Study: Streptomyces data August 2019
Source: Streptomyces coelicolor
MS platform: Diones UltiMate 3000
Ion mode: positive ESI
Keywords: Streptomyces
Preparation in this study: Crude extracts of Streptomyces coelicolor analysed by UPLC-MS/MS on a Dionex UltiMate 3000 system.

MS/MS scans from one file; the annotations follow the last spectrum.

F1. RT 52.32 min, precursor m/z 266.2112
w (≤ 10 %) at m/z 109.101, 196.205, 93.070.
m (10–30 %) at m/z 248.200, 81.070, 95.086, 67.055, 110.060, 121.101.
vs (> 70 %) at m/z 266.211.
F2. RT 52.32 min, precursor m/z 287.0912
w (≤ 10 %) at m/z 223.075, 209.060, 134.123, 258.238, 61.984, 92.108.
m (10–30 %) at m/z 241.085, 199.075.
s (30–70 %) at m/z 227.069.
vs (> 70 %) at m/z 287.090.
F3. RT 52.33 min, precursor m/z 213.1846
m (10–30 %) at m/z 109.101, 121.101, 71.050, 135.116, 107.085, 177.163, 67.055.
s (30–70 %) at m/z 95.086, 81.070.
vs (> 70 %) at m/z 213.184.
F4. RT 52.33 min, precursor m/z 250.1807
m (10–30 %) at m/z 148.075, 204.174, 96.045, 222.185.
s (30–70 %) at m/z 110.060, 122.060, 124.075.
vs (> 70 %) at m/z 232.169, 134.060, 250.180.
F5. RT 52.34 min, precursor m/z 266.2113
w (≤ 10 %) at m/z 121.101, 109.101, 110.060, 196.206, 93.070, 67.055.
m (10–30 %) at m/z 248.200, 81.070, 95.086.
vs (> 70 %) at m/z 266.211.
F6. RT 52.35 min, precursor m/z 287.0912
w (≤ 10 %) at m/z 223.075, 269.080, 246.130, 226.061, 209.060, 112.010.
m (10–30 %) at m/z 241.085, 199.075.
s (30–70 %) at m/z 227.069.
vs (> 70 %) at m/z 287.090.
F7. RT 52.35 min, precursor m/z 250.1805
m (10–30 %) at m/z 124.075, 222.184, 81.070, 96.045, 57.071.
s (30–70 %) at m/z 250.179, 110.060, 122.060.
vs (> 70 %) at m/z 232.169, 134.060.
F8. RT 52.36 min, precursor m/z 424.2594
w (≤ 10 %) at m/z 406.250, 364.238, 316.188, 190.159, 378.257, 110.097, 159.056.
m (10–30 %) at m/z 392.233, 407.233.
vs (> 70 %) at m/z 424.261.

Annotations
F1 (266.2112): The ion is C16H28NO2+. Confidence 1.00.
Assigned peaks: 266.211 = C16H28NO2+ (precursor); 248.200 = C16H26NO+ loss of H2O; 196.205 = C13H26N+ loss of C3H2O2; 121.101 = C9H13+ loss of C7H15NO2; 110.060 = C6H8NO+ loss of C10H20O; 109.101 = C8H13+ loss of C8H15NO2; 95.086 = C7H11+ loss of C9H17NO2; 93.070 = C7H9+ loss of C9H19NO2; 81.070 = C6H9+ loss of C10H19NO2; 67.055 = C5H7+ loss of C11H21NO2
F2 (287.0912): C16H15O5+; most likely C16H14O5 as [M+H]+. No structure assigned. Confidence 0.96.
Assigned peaks: 287.090 = C16H15O5+ (precursor); 241.085 = C15H13O3+ loss of CH2O2; 227.069 = C14H11O3+ loss of C2H4O2; 223.075 = C15H11O2+ loss of CH2O2 + H2O; 209.060 = C14H9O2+ loss of C2H6O3; 199.075 = C13H11O2+ loss of C3H4O3
Possible structures for C16H14O5 [M+H]+ (probability): 0.43 DNPA, CC1=C2C(=O)c3c(O)cccc3C=C2CC(CC(=O)O)O1; 0.03 CC1OC(CC(=O)O)CC2=C1C(=O)c1ccccc1C2=O; 0.54 none of these
F3 (213.1846): C13H25O2+; most likely C13H24O2 as [M+H]+. No structure assigned. Confidence 0.92.
Assigned peaks: 213.184 = C13H25O2+ (precursor); 177.163 = C13H21+ loss of 2 H2O; 135.116 = C10H15+ loss of C3H10O2; 109.101 = C8H13+ loss of C5H12O2; 107.085 = C8H11+ loss of C5H14O2; 95.086 = C7H11+ loss of C6H14O2; 81.070 = C6H9+ loss of C7H16O2; 71.050 = C4H7O+ loss of C9H18O; 67.055 = C5H7+ loss of C8H18O2
F4 (250.1807): C15H24NO2+; most likely C15H23NO2 as [M+H]+. No structure assigned. Confidence 0.94.
Assigned peaks: 250.180 = C15H24NO2+ (precursor); 232.169 = C15H22NO+ loss of H2O; 222.185 = C14H24NO+ loss of CO; 204.174 = C14H22N+ loss of CH2O2; 148.075 = C9H10NO+ loss of C6H14O; 134.060 = C8H8NO+ loss of C7H16O; 124.075 = C7H10NO+ loss of C8H14O; 122.060 = C7H8NO+ loss of C8H16O; 110.060 = C6H8NO+ loss of C9H16O; 96.045 = C5H6NO+ loss of C10H18O
F5 (266.2113): The ion is C16H28NO2+. Confidence 1.00.
Assigned peaks: 266.211 = C16H28NO2+ (precursor); 248.200 = C16H26NO+ loss of H2O; 196.206 = C13H26N+ loss of C3H2O2; 121.101 = C9H13+ loss of C7H15NO2; 110.060 = C6H8NO+ loss of C10H20O; 109.101 = C8H13+ loss of C8H15NO2; 95.086 = C7H11+ loss of C9H17NO2; 93.070 = C7H9+ loss of C9H19NO2; 81.070 = C6H9+ loss of C10H19NO2; 67.055 = C5H7+ loss of C11H21NO2
F6 (287.0912): C16H15O5+; most likely C16H14O5 as [M+H]+. No structure assigned. Confidence 0.96.
Assigned peaks: 287.090 = C16H15O5+ (precursor); 269.080 = C16H13O4+ loss of H2O; 241.085 = C15H13O3+ loss of CH2O2; 227.069 = C14H11O3+ loss of C2H4O2; 223.075 = C15H11O2+ loss of CH2O2 + H2O; 209.060 = C14H9O2+ loss of C2H6O3; 199.075 = C13H11O2+ loss of C3H4O3
Possible structures for C16H14O5 [M+H]+ (probability): 0.43 DNPA, CC1=C2C(=O)c3c(O)cccc3C=C2CC(CC(=O)O)O1; 0.03 CC1OC(CC(=O)O)CC2=C1C(=O)c1ccccc1C2=O; 0.54 none of these
F7 (250.1805): Best ion formula, uncertain: C15H24NO2+. Confidence 0.80.
Assigned peaks: 250.179 = C15H24NO2+ (precursor); 232.169 = C15H22NO+ loss of H2O; 222.184 = C14H24NO+ loss of CO; 134.060 = C8H8NO+ loss of C7H16O; 124.075 = C7H10NO+ loss of C8H14O; 122.060 = C7H8NO+ loss of C8H16O; 110.060 = C6H8NO+ loss of C9H16O; 96.045 = C5H6NO+ loss of C10H18O; 81.070 = C6H9+ loss of C9H15NO2; 57.071 = C4H9+ loss of C11H15NO2
F8 (424.2594): C25H34N3O3+; most likely C25H33N3O3 as [M+H]+. No structure assigned. Confidence 0.90.
Assigned peaks: 424.261 = C25H34N3O3+ (precursor); 407.233 = C25H31N2O3+ loss of NH3; 406.250 = C25H32N3O2+ loss of H2O; 392.233 = C24H30N3O2+ loss of CH4O; 364.238 = C23H30N3O+ loss of C2H4O2; 316.188 = C19H26NO3+ loss of C6H8N2; 190.159 = C13H20N+; 159.056 = C9H7N2O+; 110.097 = C7H12N+
